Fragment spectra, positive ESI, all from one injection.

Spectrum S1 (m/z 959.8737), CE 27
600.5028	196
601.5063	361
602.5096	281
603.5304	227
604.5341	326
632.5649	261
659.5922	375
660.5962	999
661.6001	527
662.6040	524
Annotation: Best ion formula, uncertain: C60H115N2O6+. Another ion of the same compound would help confirm this. Observed at 935 s.
Annotated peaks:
- 602.5096: C38H68NO4+
- 603.5304: C39H71O4+
- 662.6040: C42H80NO4+

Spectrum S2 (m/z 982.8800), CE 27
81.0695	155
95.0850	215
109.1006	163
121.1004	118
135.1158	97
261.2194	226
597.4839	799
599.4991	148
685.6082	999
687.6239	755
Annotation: Level 3: TG 60:5 | C63H112O6 | [M+NH4]+. Only the total of carbons and double bonds is known. Observed at 937 s.
Annotated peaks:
- 81.0695: C6H9+
- 95.0850: C7H11+
- 109.1006: C8H13+
- 121.1004: C9H13+
- 135.1158: C10H15+
- 261.2194: C18H29O+
- 597.4839: C39H65O4+
- 599.4991: C39H67O4+
- 685.6082: C45H81O4+
- 687.6239: C45H83O4+

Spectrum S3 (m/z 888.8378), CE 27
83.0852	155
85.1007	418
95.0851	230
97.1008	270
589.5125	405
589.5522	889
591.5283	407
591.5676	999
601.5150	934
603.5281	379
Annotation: Best ion formula, uncertain: C57H110NO5+. Observed at 939 s.
Annotated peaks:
- 83.0852: C6H11+
- 85.1007: C6H13+
- 95.0851: C7H11+
- 97.1008: C7H13+
- 589.5522: C39H73O3+
- 591.5676: C39H75O3+

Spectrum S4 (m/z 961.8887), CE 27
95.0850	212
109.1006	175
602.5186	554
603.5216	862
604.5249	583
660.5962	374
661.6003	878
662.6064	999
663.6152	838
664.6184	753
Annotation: Ion formula C60H117N2O6+; adduct and structure open. Another ion of the same compound would help confirm this. Observed at 942 s.
Annotated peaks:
- 95.0850: C7H11+
- 109.1006: C8H13+
- 604.5249: C38H70NO4+
- 662.6064: C42H80NO4+
- 664.6184: C42H82NO4+

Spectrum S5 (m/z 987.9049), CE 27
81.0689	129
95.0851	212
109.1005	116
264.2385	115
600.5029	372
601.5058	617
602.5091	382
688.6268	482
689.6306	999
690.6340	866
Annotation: Ion formula C62H119N2O6+; adduct and structure open. Another ion of the same compound would help confirm this. Observed at 945 s.
Annotated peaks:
- 81.0689: C6H9+
- 95.0851: C7H11+
- 109.1005: C8H13+
- 602.5091: C38H68NO4+
- 689.6306: C44H83NO4+•
- 690.6340: C44H84NO4+

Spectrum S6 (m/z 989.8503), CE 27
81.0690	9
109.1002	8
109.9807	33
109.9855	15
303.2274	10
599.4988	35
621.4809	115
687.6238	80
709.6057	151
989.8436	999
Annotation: C63H114NaO6+; most likely C63H114O6 as [M+Na]+. No structure assigned. Likely class: Glycerolipids. Observed at 947 s.
Annotated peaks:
- 81.0690: C6H9+
- 109.1002: C8H13+
- 303.2274: C18H32NaO2+
- 621.4809: C39H66NaO4+
- 709.6057: C45H82NaO4+
- 989.8436: C63H114NaO6+ precursor

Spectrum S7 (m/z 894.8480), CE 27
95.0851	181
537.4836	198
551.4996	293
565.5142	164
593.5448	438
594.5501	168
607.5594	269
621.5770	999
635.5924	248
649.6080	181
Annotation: Lipid: TG 53:0 (C56H108O6, [M+NH4]+). Only the total of carbons and double bonds is known. Observed at 952 s.
Annotated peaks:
- 95.0851: C7H11+
- 537.4836: C34H65O4+
- 551.4996: C35H67O4+
- 565.5142: C36H69O4+
- 593.5448: C38H73O4+
- 621.5770: C40H77O4+
- 635.5924: C41H79O4+
- 649.6080: C42H81O4+

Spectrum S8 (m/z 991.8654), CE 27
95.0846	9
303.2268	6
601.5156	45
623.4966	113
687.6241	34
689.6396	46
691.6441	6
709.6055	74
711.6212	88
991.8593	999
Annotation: Best ion formula, uncertain: C63H116NaO6+. Observed at 959 s.
Annotated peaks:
- 95.0846: C7H11+
- 303.2268: C18H32NaO2+
- 623.4966: C39H68NaO4+
- 709.6055: C45H82NaO4+
- 711.6212: C45H84NaO4+
- 991.8593: C63H116NaO6+ precursor

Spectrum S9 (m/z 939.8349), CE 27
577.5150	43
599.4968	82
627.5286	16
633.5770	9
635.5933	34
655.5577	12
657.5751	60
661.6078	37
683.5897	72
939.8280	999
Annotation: C59H112NaO6+; most likely C59H112O6 as [M+Na]+. No structure assigned. Likely class: Glycerolipids. Observed at 968 s.
Annotated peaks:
- 599.4968: C37H68NaO4+
- 627.5286: C39H72NaO4+
- 655.5577: C41H76NaO4+
- 657.5751: C41H78NaO4+
- 683.5897: C43H80NaO4+
- 939.8280: C59H112NaO6+ precursor

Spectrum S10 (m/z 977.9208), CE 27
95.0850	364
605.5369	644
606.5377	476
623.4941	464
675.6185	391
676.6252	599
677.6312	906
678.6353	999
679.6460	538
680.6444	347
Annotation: Ion formula C61H121N2O6+; adduct and structure open. Another ion of the same compound would help confirm this. Observed at 970 s.
Annotated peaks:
- 95.0850: C7H11+
- 605.5369: C38H71NO4+•
- 675.6185: C39H83N2O6+
- 678.6353: C43H84NO4+

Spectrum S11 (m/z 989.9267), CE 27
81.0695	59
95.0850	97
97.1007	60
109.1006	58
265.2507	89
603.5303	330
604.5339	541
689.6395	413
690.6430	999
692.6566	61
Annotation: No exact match. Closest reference: TG 60:2 ([M+NH4]+ 988.9267), shifted by +0.9952 (+N -CH). That gives C62H117NO6 ([M+NH4]+). The formula is firmer than the structure. Observed at 974 s.
Annotated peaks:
- 95.0850: C7H11+
- 97.1007: C7H13+
- 109.1006: C8H13+
- 265.2507: C18H33O+
- 603.5303: C39H71O4+
- 689.6395: C45H85O4+

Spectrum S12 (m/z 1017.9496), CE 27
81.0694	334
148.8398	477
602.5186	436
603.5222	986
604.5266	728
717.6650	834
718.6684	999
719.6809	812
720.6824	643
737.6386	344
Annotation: Ion formula C64H125N2O6+; adduct and structure open. Another ion of the same compound would help confirm this. Observed at 980 s.
Annotated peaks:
- 81.0694: C6H9+
- 604.5266: C38H70NO4+
- 717.6650: C42H89N2O6+
- 718.6684: C46H88NO4+
- 720.6824: C46H90NO4+
- 737.6386: C44H85N2O6+

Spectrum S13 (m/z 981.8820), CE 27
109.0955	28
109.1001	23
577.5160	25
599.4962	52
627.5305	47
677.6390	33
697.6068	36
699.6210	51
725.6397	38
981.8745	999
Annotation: Best ion formula, uncertain: C62H118NaO6+. Observed at 988 s.
Annotated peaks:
- 109.1001: C8H13+
- 577.5160: C37H69O4+
- 599.4962: C37H68NaO4+
- 627.5305: C39H72NaO4+
- 697.6068: C44H82NaO4+
- 699.6210: C44H84NaO4+
- 725.6397: C46H86NaO4+
- 981.8745: C62H118NaO6+ precursor

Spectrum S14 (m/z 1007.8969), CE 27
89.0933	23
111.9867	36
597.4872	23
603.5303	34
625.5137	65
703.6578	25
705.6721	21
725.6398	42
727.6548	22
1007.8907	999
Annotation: Best ion formula, uncertain: C64H120NaO6+. Observed at 989 s.
Annotated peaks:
- 625.5137: C39H70NaO4+
- 703.6578: C46H87O4+
- 1007.8907: C64H120NaO6+ precursor

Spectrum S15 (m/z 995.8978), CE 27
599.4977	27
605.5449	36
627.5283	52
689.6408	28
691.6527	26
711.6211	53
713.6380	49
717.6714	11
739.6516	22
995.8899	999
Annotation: Best ion formula, uncertain: C63H120NaO6+. Observed at 997 s.
Annotated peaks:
- 599.4977: C37H68NaO4+
- 627.5283: C39H72NaO4+
- 691.6527: C43H88NaO4+
- 711.6211: C45H84NaO4+
- 739.6516: C47H88NaO4+
- 995.8899: C63H120NaO6+ precursor

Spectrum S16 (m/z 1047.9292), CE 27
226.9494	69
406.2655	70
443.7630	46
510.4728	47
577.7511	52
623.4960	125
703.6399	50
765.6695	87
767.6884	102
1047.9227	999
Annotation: Best ion formula, uncertain: C67H124NaO6+. Observed at 1002 s.
Annotated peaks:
- 623.4960: C39H68NaO4+
- 767.6884: C51H91O4+
- 1047.9227: C67H124NaO6+ precursor

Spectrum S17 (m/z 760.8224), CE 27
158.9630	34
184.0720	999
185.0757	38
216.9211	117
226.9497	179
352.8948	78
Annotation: No annotation. Observed at 1004 s.

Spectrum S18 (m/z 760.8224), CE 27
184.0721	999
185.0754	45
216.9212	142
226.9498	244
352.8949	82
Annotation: Unknown. Observed at 1011 s.

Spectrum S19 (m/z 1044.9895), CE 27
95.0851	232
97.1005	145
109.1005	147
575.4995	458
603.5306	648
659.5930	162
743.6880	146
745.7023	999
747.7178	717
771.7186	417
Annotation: Best ion formula, uncertain: C67H130NO6+. Observed at 1023 s.
Annotated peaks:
- 95.0851: C7H11+
- 97.1005: C7H13+
- 109.1005: C8H13+
- 575.4995: C37H67O4+
- 603.5306: C39H71O4+
- 659.5930: C43H79O4+
- 743.6880: C49H91O4+
- 745.7023: C49H93O4+
- 747.7178: C49H95O4+
- 771.7186: C51H95O4+

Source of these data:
Sample origin: Helicoverpa armigera
Acquired on: Thermo Fusion Tribrid Orbitrap
Treatment: artificial diet (control)
Method: positive mode
Medium: artificial diet
Material: whole larvae
Time: mid response (12-24 h)
Sample metadata: sample source: Mid
Project: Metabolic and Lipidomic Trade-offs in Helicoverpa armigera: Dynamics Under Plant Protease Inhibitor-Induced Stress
